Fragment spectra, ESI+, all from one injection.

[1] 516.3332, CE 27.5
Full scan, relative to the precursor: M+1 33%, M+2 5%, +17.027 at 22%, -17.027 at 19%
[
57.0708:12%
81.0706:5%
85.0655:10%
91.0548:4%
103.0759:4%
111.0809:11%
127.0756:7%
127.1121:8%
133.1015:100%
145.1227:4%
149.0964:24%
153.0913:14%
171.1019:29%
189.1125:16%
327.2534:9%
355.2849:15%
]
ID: Ion formula probably C30H46NO6+. (p = 0.52). Observed at 189 s.
Fragment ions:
- 355.2849 = C21H39O4+
- 327.2534 = C19H35O4+
- 189.1125 = C9H17O4+
- 171.1019 = C9H15O3+
- 153.0913 = C9H13O2+
- 149.0964 = C10H13O+
- 145.1227 = C8H17O2+
- 133.1015 = C10H13+
- 127.1121 = C8H15O+
- 127.0756 = C7H11O2+
- 111.0809 = C7H11O+
- 103.0759 = C5H11O2+
- 91.0548 = C7H7+
- 85.0655 = C5H9O+
- 81.0706 = C6H9+
- 57.0708 = C4H9+

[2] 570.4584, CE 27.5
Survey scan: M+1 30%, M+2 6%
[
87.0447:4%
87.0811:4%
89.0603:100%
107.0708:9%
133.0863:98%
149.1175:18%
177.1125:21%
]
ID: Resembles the [M+NH4]+ spectrum of Polidocanol (CCCCCCCCCCCCOCCOCCOCCOCCOCCOCCOCCOCCOCCO, m/z 600.4681); the precursor differs by -CH2O. Formula C29H60O9, [M+NH4]+. The formula is firmer than the structure. Observed at 190 s.
Fragment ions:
- 177.1125 = C8H17O4+
- 149.1175 = C7H17O3+
- 133.0863 = C6H13O3+
- 107.0708 = C4H11O3+
- 89.0603 = C4H9O2+
- 87.0811 = C5H11O+
- 87.0447 = C4H7O2+

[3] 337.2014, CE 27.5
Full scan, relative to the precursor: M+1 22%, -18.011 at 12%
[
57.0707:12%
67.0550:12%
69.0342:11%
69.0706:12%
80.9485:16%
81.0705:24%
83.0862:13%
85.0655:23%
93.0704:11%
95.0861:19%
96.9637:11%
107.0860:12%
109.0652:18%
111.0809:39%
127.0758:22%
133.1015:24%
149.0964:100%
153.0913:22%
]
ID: Likely formula C19H28O5 ([M+H]+, ion C19H29O5+). (p = 0.90). Observed at 191 s.
Fragment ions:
- 153.0913 = C9H13O2+
- 149.0964 = C10H13O+
- 133.1015 = C10H13+
- 127.0758 = C7H11O2+
- 111.0809 = C7H11O+
- 109.0652 = C7H9O+
- 107.0860 = C8H11+
- 95.0861 = C7H11+
- 93.0704 = C7H9+
- 85.0655 = C5H9O+
- 83.0862 = C6H11+
- 81.0705 = C6H9+
- 69.0706 = C5H9+
- 69.0342 = C4H5O+
- 67.0550 = C5H7+
- 57.0707 = C4H9+

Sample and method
Organism or sample type: Homo sapiens
Mass spectrometer: Thermo Q Exactive Orbitrap
Preparation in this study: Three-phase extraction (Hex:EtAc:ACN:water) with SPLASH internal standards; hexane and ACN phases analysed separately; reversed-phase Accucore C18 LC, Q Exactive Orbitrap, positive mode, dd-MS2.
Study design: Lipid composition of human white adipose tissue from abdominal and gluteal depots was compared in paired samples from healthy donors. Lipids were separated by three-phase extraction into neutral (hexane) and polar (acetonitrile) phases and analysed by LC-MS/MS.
Material: adipose tissue
Clinical group: healthy
Extract: acetonitrile phase (polar lipids)
Sample: extraction phase: ACN
Title: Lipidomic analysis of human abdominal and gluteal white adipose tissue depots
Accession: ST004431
